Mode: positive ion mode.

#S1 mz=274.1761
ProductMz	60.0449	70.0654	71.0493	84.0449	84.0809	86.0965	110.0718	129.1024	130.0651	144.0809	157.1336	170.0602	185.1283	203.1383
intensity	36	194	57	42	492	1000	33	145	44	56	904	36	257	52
ion	-	C4H8N+	C4H7O+	C4H6NO+	C5H10N+	C5H12N+	-	C6H13N2O+	C9H8N+	C10H10N+	C8H17N2O+	-	C9H17N2O2+	C9H19N2O3+
Which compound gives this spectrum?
C12H24N3O4+; most likely C12H23N3O4 as [M+H]+. No structure assigned. Class: Polypeptides. It comes off at 0.6 min.
Structure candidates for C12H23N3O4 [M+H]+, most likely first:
  Ile-Ala-Ala, CCC(C)C(N)C(=O)NC(C)C(=O)NC(C)C(=O)O, p=0.15
  Leu-Ala-Ala, CC(C)CC(N)C(=O)NC(C)C(=O)NC(C)C(=O)O, p=0.11
  none of these, p=0.74

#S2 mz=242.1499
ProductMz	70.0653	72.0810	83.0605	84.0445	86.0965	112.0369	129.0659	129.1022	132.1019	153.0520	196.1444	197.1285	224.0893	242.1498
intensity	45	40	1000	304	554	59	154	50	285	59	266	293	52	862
ion	C4H8N+	-	C4H7N2+	C4H6NO+	C5H12N+	-	C5H9N2O2+	C6H13N2O+	C6H14NO2+	-	C10H18N3O+	C10H17N2O2+	-	C11H20N3O3+ precursor
Which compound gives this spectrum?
The ion is C11H20N3O3+. Class: Carboxylic acids and derivatives. It comes off at 0.6 min.

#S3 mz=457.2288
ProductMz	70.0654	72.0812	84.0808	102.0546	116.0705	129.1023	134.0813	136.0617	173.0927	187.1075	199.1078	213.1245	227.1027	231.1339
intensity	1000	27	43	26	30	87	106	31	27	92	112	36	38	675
ion	C4H8N+	-	C5H10N+	-	-	C6H13N2O+	C5H12NO3+	-	-	C8H15N2O3+	C9H15N2O3+	-	-	C10H19N2O4+
Identity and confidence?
The ion is C20H33N4O8+. It comes off at 0.6 min.

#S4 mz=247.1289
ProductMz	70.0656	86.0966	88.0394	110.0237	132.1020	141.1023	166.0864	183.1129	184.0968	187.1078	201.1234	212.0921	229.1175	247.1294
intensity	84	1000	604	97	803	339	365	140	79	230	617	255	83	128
ion	C4H8N+	C5H12N+	C3H6NO2+	C5H4NO2+	C6H14NO2+	C7H13N2O+	C9H12NO2+	C9H15N2O2+	C9H14NO3+	C8H15N2O3+	C9H17N2O3+	C10H14NO4+	C10H17N2O4+	C10H19N2O5+ precursor
What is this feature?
Neutral formula C10H18N2O5 ([M+H]+); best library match aspartylleucine, SMILES CC(C)CC(NC(=O)C(N)CC(=O)O)C(=O)O. Regioisomers cannot be ruled out by MS2. It comes off at 0.6 min.

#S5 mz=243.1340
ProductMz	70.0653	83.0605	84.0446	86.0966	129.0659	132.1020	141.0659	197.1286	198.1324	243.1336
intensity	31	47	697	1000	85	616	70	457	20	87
ion	C4H8N+	-	C4H6NO+	C5H12N+	C5H9N2O2+	C6H14NO2+	-	C10H17N2O2+	-	C11H19N2O4+ precursor
Annotation?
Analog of Pyroglutamylvaline (CC(C)C(NC(=O)C1CCC(=O)N1)C(=O)O); mass difference +14.0157, +CH2. 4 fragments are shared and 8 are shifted. Likely C11H18N2O4, observed as [M+H]+. Reads as one more CH2 (methylated form or homolog). The scaffold is a hypothesis. It comes off at 0.6 min.

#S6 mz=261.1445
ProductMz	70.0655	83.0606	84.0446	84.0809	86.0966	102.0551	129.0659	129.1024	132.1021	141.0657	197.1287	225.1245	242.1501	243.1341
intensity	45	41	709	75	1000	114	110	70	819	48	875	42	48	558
ion	C4H8N+	C4H7N2+	C4H6NO+	C5H10N+	C5H12N+	C4H8NO2+	C5H9N2O2+	C6H13N2O+	C6H14NO2+	C6H9N2O2+	C10H17N2O2+	-	-	C11H19N2O4+
Best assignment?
C11H21N2O5+; most likely C11H20N2O5 as [M+H]+. No structure assigned. Class: Carboxylic acids and derivatives. It comes off at 0.6 min.
Structure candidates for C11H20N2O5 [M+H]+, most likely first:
  glutamylisoleucine, CCC(C)C(NC(=O)C(N)CCC(=O)O)C(=O)O, p=0.43
  Glu-Leu, CC(C)CC(NC(=O)C(N)CCC(=O)O)C(=O)O, p=0.03
  gamma-Glu-Ile, CCC(C)C(NC(=O)CCC(N)C(=O)O)C(=O)O, p=0.03
  none of these, p=0.51

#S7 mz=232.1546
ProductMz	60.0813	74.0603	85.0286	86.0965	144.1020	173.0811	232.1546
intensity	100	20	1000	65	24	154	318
ion	C3H10N+	-	C4H5O2+	-	C7H14NO2+	C8H13O4+	C11H22NO4+ precursor
Best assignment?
C11H22NO4, seen as [M]+: CAR 4:0. (acylcarnitine). It comes off at 0.6 min.

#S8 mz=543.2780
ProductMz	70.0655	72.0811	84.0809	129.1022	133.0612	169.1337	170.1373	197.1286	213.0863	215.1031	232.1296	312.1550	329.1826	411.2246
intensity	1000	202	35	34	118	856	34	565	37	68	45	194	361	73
ion	C4H8N+	C4H10N+	-	-	C4H9N2O3+	C9H17N2O+	-	C10H17N2O2+	-	C9H15N2O4+	C9H18N3O4+	C14H22N3O5+	C14H25N4O5+	C19H31N4O6+
What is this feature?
C23H39N6O9+; most likely C23H38N6O9 as [M+H]+. No structure assigned. It comes off at 0.7 min.
Structure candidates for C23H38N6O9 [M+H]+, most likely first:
  CC(C)C(N)C(=O)NC(CC(=O)O)C(=O)N1CCCC1C(=O)NC(C(=O)NC(CC(N)=O)C(=O)O)C(C)C (in silico), p=0.20
  none of these, p=0.80

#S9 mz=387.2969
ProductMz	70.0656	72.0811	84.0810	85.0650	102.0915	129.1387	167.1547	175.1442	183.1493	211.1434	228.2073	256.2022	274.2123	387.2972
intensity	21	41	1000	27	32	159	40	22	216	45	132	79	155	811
ion	-	C4H10N+	C5H10N+	-	-	C7H17N2+	C10H19N2+	-	C10H19N2O+	C11H19N2O2+	C12H26N3O+	C13H26N3O2+	C13H28N3O3+	C19H39N4O4+ precursor
Annotation?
C19H39N4O4+; most likely C19H38N4O4 as [M+H]+. No structure assigned. Class: Carboxylic acids and derivatives. It comes off at 0.7 min.

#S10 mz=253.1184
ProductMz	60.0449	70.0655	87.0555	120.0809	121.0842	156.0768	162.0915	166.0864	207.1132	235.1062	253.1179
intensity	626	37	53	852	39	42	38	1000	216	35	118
ion	C2H6NO+	C4H8N+	C3H7N2O+	C8H10N+ phenylalanine immonium	-	-	C10H12NO+	C9H12NO2+ from *NC(Cc1ccccc1)C(=O)O	C11H15N2O2+	-	C12H17N2O4+ precursor
Identity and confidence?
Putatively Ser-phe (C12H16N2O4, [M+H]+): NC(CO)C(=O)NC(Cc1ccccc1)C(=O)O. Class: Organic acids and derivatives > Carboxylic acids and derivatives. It comes off at 0.7 min.

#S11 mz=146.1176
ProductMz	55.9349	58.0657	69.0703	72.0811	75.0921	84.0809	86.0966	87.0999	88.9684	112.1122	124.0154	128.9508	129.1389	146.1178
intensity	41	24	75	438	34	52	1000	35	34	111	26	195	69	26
ion	-	-	C5H9+	C4H10N+	-	C5H10N+	C5H12N+	-	-	-	-	-	-	C7H16NO2+ precursor
What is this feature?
The ion is C7H16NO2+. It comes off at 0.7 min.

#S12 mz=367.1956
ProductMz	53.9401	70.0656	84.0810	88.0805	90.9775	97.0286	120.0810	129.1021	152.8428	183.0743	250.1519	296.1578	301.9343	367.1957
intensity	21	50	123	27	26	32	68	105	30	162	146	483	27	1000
ion	-	C4H8N+	C5H10N+	-	-	C5H5O2+	C8H10N+	C6H13N2O+	-	C6H12N2NaO3+	C11H21N3NaO2+	C12H23N3NaO4+	-	C15H28N4NaO5+ precursor
Which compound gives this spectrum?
C15H28N4NaO5+; most likely C15H28N4O5 as [M+Na]+. No structure assigned. Class: Polypeptides. Another ion of the same compound would help confirm this. It comes off at 0.8 min.

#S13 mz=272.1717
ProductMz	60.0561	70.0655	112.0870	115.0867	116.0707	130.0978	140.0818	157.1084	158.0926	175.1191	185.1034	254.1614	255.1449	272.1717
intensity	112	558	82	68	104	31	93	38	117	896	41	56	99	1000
ion	-	C4H8N+	C5H10N3+	C5H11N2O+	C5H10NO2+	-	C6H10N3O+	C6H13N4O+	C6H12N3O2+	C6H15N4O2+	-	C11H20N5O2+	C11H19N4O3+	C11H22N5O3+ precursor
What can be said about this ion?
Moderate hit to Prolylarginine, N(C(=O)C1CCCN1)C(CCCNC(=N)N)C(=O)O; C11H21N5O3 as [M+H]+. The formula is firmer than the structure. Compound class: Carboxylic acids and derivatives. It comes off at 0.8 min.

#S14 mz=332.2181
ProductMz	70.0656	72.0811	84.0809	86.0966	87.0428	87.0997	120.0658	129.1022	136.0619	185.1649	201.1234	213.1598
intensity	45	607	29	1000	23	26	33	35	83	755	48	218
ion	C4H8N+	C4H10N+	-	C5H12N+	-	-	-	-	-	C10H21N2O+	C9H17N2O3+	C11H21N2O2+
Best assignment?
C15H30N3O5+; most likely C15H29N3O5 as [M+H]+. No structure assigned. It comes off at 0.8 min.
Structure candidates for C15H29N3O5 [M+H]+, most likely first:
  Leu-Val-Thr, CC(C)CC(N)C(=O)NC(C(=O)NC(C(=O)O)C(C)O)C(C)C, p=0.09
  Ile-Val-Thr, CCC(C)C(N)C(=O)NC(C(=O)NC(C(=O)O)C(C)O)C(C)C, p=0.03
  none of these, p=0.88

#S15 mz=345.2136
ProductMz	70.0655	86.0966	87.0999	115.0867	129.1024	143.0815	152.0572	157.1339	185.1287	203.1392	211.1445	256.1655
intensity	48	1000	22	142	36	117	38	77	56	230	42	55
ion	C4H8N+	C5H12N+	-	C5H11N2O+	-	C6H11N2O2+	-	C8H17N2O+	C9H17N2O2+	C9H19N2O3+	C11H19N2O2+	C12H22N3O3+
Identity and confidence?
C15H29N4O5+; most likely C15H28N4O5 as [M+H]+. No structure assigned. Class: Polypeptides. It comes off at 0.8 min.
Structure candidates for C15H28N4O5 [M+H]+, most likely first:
  CC(C)CC(NC(=O)C(C)NC(=O)C(C)N)C(=O)NC(C)C(=O)O (in silico), p=0.13
  CCC(C)C(NC(=O)C(C)NC(=O)C(C)N)C(=O)NC(C)C(=O)O (in silico), p=0.07
  none of these, p=0.80

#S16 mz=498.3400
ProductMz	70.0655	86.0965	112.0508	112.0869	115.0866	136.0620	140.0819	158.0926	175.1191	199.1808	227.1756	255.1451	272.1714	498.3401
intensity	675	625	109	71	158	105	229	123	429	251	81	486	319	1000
ion	C4H8N+	C5H12N+	C4H6N3O+	C5H10N3+	C5H11N2O+	C5H6N5+	C6H10N3O+	C6H12N3O2+	C6H15N4O2+	C11H23N2O+	C12H23N2O2+	C11H19N4O3+	C11H22N5O3+	C23H44N7O5+ precursor
Annotation?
The ion is C23H44N7O5+. Class: Polypeptides. It comes off at 0.8 min.

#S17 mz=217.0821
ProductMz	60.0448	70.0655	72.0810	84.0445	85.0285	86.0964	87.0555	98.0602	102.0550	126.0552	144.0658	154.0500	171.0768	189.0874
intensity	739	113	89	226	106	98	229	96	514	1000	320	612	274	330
ion	C2H6NO+	C4H8N+	C4H10N+	C4H6NO+	C4H5O2+	C5H12N+	C3H7N2O+	C5H8NO+	C4H8NO2+	C6H8NO2+	C6H10NO3+	C7H8NO3+	C7H11N2O3+	C7H13N2O4+
Identity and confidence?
The ion is C8H13N2O5+. May be an in-source fragment. It comes off at 0.8 min.

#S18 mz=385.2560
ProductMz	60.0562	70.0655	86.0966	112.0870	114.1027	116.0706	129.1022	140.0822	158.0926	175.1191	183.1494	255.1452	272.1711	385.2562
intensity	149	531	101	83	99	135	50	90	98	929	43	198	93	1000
ion	-	C4H8N+	C5H12N+	C5H10N3+	C5H12N3+	C5H10NO2+	-	C6H10N3O+	C6H12N3O2+	C6H15N4O2+	C10H19N2O+	C11H19N4O3+	C11H22N5O3+	C17H33N6O4+ precursor
Identity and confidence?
Level 2: C17H32N6O4 | [M+H]+ | CCC(C)C(N)C(=O)N1CCCC1C(=O)NC(CCCN=C(N)N)C(=O)O No standard was run, so an isomer is possible. It comes off at 0.8 min.

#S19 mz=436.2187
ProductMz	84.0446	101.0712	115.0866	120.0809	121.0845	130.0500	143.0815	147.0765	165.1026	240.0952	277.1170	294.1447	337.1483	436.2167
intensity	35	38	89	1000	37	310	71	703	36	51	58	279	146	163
ion	-	-	C5H11N2O+	C8H10N+	-	C5H8NO3+	C6H11N2O2+	C5H11N2O3+	-	-	-	C14H20N3O4+	-	C20H30N5O6+ precursor
What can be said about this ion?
C20H30N5O6+; most likely C20H29N5O6 as [M+H]+. No structure assigned. It comes off at 0.9 min.
Structure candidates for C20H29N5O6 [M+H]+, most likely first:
  CC(N)C(=O)NC(C)C(=O)NC(Cc1ccccc1)C(=O)NC(CCC(N)=O)C(=O)O (in silico), p=0.20
  none of these, p=0.80

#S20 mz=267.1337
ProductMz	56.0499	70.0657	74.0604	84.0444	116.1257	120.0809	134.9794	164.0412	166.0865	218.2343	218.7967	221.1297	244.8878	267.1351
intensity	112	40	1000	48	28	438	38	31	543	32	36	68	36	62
ion	C3H6N+	C4H8N+	C3H8NO+	C4H6NO+	-	C8H10N+ phenylalanine immonium	-	-	C9H12NO2+ from *NC(Cc1ccccc1)C(=O)O	-	-	-	-	C13H19N2O4+ precursor
Which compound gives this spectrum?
H-Thr-Phe-OH, C13H18N2O4, [M+H]+, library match (level 2). SMILES CC(O)C(N)C(=O)NC(Cc1ccccc1)C(=O)O. Class: Organic acids and derivatives / Carboxylic acids and derivatives. It comes off at 0.9 min.

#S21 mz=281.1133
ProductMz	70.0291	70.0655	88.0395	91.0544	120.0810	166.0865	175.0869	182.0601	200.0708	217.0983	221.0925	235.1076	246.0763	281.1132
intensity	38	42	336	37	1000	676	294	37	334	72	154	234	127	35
ion	C3H4NO+	-	C3H6NO2+	C7H7+ benzyl/tropylium	C8H10N+ phenylalanine immonium	C9H12NO2+	C10H11N2O+	C12H8NO+	C12H10NO2+	C12H13N2O2+	C11H13N2O3+ from *C(N)C(O)=NC(Cc1ccccc1)C(=O)O	C12H15N2O3+	C13H12NO4+	C13H17N2O5+ precursor
Identity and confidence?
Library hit: Asp-Phe; C13H16N2O5; [M+H]+; N(=C(O)C(N)CC(=O)O)C(Cc1ccccc1)C(=O)O. It comes off at 0.9 min.

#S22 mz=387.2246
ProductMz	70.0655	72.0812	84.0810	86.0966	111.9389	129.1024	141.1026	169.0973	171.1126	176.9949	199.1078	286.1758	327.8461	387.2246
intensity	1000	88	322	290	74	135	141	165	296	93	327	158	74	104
ion	C4H8N+	C4H10N+	C5H10N+	C5H12N+	-	C6H13N2O+	C7H13N2O+	C8H13N2O2+	C8H15N2O2+	-	C9H15N2O3+	C13H24N3O4+	-	C17H31N4O6+ precursor
What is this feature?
C17H31N4O6+; most likely C17H30N4O6 as [M+H]+. No structure assigned. It comes off at 1.0 min.
Structure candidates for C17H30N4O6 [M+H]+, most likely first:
  CC(NC(=O)C1CCCN1C(=O)C(N)C(C)O)C(=O)NC(C(=O)O)C(C)C (in silico), p=0.20
  none of these, p=0.80

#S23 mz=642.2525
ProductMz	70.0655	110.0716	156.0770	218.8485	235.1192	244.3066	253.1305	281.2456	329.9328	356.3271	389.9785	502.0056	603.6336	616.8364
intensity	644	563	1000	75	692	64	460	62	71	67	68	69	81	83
ion	C4H8N+	C5H8N3+	C6H10N3O2+	-	C11H15N4O2+	-	C11H17N4O3+	-	-	-	-	-	-	-
Annotation?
C29H36N7O10+; most likely C29H35N7O10 as [M+H]+. No structure assigned. Class: Polypeptides. It comes off at 1.1 min.
Structure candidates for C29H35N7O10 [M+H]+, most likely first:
  O=C(O)CC(NC(=O)C(Cc1ccc(O)cc1)NC(=O)C1CCC(=O)N1)C(=O)N1CCCC1C(=O)NC(Cc1cnc[nH]1)C(=O)O (in silico), p=0.15
  O=C(O)CC(NC(=O)C1CCC(=O)N1)C(=O)NC(Cc1ccc(O)cc1)C(=O)N1CCCC1C(=O)NC(Cc1cnc[nH]1)C(=O)O (in silico), p=0.08
  none of these, p=0.77

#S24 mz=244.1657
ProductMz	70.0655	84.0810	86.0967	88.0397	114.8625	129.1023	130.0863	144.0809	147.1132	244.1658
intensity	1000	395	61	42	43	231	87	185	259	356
ion	C4H8N+	C5H10N+	C5H12N+	C3H6NO2+	-	C6H13N2O+	C6H12NO2+	C10H10N+	C6H15N2O2+	C11H22N3O3+ precursor
Annotation?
C11H22N3O3+; most likely C11H21N3O3 as [M+H]+. No structure assigned. Class: Carboxylic acids and derivatives. It comes off at 1.1 min.
Structure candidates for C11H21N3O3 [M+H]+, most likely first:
  Lysylproline, NCCCCC(N)C(=O)N1CCCC1C(=O)O, p=0.08
  prolyllysine, NCCCCC(NC(=O)C1CCCN1)C(=O)O, p=0.08
  none of these, p=0.84

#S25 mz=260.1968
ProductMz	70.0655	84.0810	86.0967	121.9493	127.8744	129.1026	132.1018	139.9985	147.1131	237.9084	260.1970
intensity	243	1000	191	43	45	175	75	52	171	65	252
ion	C4H8N+	C5H10N+	C5H12N+	-	-	C6H13N2O+	C6H14NO2+	-	C6H15N2O2+	-	C12H26N3O3+ precursor
Which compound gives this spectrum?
C12H26N3O3+; most likely C12H25N3O3 as [M+H]+. No structure assigned. It comes off at 1.2 min.

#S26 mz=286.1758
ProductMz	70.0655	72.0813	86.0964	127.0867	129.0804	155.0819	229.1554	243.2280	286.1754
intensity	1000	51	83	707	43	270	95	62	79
ion	C4H8N+	C4H10N+	C5H12N+	C6H11N2O+	-	C7H11N2O2+	C11H21N2O3+	-	C13H24N3O4+ precursor
Best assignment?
C13H24N3O4+; most likely C13H23N3O4 as [M+H]+. No structure assigned. It comes off at 1.3 min.
Structure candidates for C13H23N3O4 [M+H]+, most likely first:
  Gly-Pro-Ile, CCC(C)C(NC(=O)C1CCCN1C(=O)CN)C(=O)O, p=0.16
  Gly-Pro-Leu, CC(C)CC(NC(=O)C1CCCN1C(=O)CN)C(=O)O, p=0.10
  none of these, p=0.74

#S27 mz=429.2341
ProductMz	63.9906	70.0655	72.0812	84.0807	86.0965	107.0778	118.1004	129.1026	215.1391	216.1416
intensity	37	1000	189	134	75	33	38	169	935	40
ion	-	C4H8N+	C4H10N+	C5H10N+	C5H12N+	-	-	C6H13N2O+	C10H19N2O3+	-
Which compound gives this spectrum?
C19H33N4O7+; most likely C19H32N4O7 as [M+H]+. No structure assigned. Class: Polypeptides. It comes off at 1.4 min.
Structure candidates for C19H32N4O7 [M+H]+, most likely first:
  CC(C)C(N)C(=O)NC(CC(=O)O)C(=O)N1CCCC1C(=O)NC(C(=O)O)C(C)C (in silico), p=0.22
  none of these, p=0.78

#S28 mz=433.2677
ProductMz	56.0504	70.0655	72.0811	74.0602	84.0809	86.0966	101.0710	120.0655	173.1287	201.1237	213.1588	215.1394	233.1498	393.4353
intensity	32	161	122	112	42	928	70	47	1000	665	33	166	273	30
ion	-	C4H8N+	C4H10N+	C3H8NO+	C5H10N+	C5H12N+	C4H9N2O+	C4H10NO3+	C8H17N2O2+	C9H17N2O3+	-	C10H19N2O3+	C10H21N2O4+	-
Identity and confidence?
C19H37N4O7+; most likely C19H36N4O7 as [M+H]+. No structure assigned. It comes off at 1.4 min.
Structure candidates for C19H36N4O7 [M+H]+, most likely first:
  CC(C)CC(NC(=O)C(NC(=O)C(N)C(C)O)C(C)C)C(=O)NC(C(=O)O)C(C)O (in silico), p=0.08
  CCC(C)C(NC(=O)C(NC(=O)C(N)C(C)O)C(C)C)C(=O)NC(C(=O)O)C(C)O (in silico), p=0.03
  none of these, p=0.89

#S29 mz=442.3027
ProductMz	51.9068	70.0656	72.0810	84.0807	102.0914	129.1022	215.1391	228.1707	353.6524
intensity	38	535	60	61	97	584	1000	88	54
ion	-	C4H8N+	C4H10N+	C5H10N+	C5H12NO+	C6H13N2O+	C10H19N2O3+	C11H22N3O2+	-
Annotation?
C21H40N5O5+; most likely C21H39N5O5 as [M+H]+. No structure assigned. It comes off at 1.7 min.
Structure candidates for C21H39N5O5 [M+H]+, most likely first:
  CC(C)C(NC(=O)C1CCCN1C(=O)C(NC(=O)C(N)CCCCN)C(C)C)C(=O)O (in silico), p=0.19
  none of these, p=0.81

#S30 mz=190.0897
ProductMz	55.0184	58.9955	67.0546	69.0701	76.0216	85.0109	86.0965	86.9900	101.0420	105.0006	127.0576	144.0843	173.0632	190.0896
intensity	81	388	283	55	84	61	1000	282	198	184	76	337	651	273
ion	C3H3O+	C2H3S+	C5H7+	C5H9+	C2H6NS+	C4H5S+	C5H12N+	C3H3OS+	C5H9S+	C3H5O2S+	C7H11S+	C7H14NS+	C8H13O2S+	C8H16NO2S+ precursor
Best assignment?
C8H16NO2S+; most likely C8H15NO2S as [M+H]+. No structure assigned. Class: Carboxylic acids and derivatives. It comes off at 1.9 min.
Structure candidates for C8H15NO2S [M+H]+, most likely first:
  2-(2-methylpropyl)-1,3-thiazolidine-4-carboxylic acid, CC(C)CC1NC(C(=O)O)CS1, p=0.35
  2-butyl-1,3-thiazolidine-4-carboxylic acid, CCCCC1NC(C(=O)O)CS1, p=0.17
  2-butan-2-yl-1,3-thiazolidine-4-carboxylic acid, CCC(C)C1NC(C(=O)O)CS1, p=0.03
  none of these, p=0.45

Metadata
Source: Mus musculus
MS platform: Q Exactive
Preparation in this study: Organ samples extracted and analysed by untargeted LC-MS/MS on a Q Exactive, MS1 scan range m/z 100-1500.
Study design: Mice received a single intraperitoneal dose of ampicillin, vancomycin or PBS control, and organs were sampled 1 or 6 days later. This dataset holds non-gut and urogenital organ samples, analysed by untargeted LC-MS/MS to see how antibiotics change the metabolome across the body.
Sample metadata: sex: female; material: spleen
Title: ABX 3D Mouse Plates 22-28
